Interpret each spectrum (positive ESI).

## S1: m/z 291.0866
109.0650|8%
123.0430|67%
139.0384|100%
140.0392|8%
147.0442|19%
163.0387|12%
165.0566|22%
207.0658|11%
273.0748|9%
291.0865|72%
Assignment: Assigned ions: 147.0442 C9H7O2+, 139.0384 C7H7O3+, 123.0430 C7H7O2+. Formula C15H14O6, ion [M+H]+. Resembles epicatechin (Oc1cc(O)c2c(c1)OC(c1ccc(O)c(O)c1)C(O)C2) but not peak for peak; possibly an isomer. Alternative with the same formula: 3`,4,4`,5,7-Pentahydroxyflavan (Oc1cc(O)c2c(c1)OC(c1ccc(O)c(O)c1)CC2O). It comes off at 2.3 min.

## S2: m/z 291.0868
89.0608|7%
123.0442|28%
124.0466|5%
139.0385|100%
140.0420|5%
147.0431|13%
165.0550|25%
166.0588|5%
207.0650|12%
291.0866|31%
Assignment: Fragments: 139.0385 C7H7O3+, 123.0442 C7H7O2+. C15H14O6, [M+H]+: epicatechin or an isomer (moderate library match). Oc1cc(O)c2c(c1)OC(c1ccc(O)c(O)c1)C(O)C2 The isomer 3`,4,4`,5,7-Pentahydroxyflavan (Oc1cc(O)c2c(c1)OC(c1ccc(O)c(O)c1)CC2O) fits about as well. It comes off at 2.4 min.

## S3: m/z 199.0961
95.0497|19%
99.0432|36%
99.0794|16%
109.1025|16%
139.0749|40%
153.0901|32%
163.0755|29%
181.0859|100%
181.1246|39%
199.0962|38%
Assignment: Main product ions: 181.0859 C10H13O3+, 163.0755 C10H11O2+, 153.0901 C9H13O2+, 139.0749 C8H11O2+, 99.0432 C5H7O2+, 95.0497 C6H7O+. The ion is C10H15O4+. (p = 0.98). It comes off at 2.6 min.
Possible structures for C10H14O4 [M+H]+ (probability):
Cephalosporolide F, CC1CCC2(CC3OC(=O)CC3O2)O1 38%
not listed 62%

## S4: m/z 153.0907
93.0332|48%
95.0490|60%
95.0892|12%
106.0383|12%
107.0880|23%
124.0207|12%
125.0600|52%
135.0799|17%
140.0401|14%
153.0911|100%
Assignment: The ion is C9H13O2+. (p = 0.99). It comes off at 2.7 min.

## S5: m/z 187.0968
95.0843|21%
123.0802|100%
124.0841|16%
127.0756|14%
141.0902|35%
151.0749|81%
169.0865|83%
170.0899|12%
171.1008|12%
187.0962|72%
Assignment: Assigned ions: 169.0865 C9H13O3+, 151.0749 C9H11O2+, 123.0802 C8H11O+. The ion is C9H15O4+. (p = 1.00). It comes off at 2.8 min.

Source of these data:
Listed for the study as a whole: Homo sapiens, environmental samples
Instrument: maXis
Preparation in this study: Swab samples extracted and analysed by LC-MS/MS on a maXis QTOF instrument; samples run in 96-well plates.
Material: house floor surface
Study: Amazon skin and environmental samples
Keywords: Amazon, skin, environment
Accession: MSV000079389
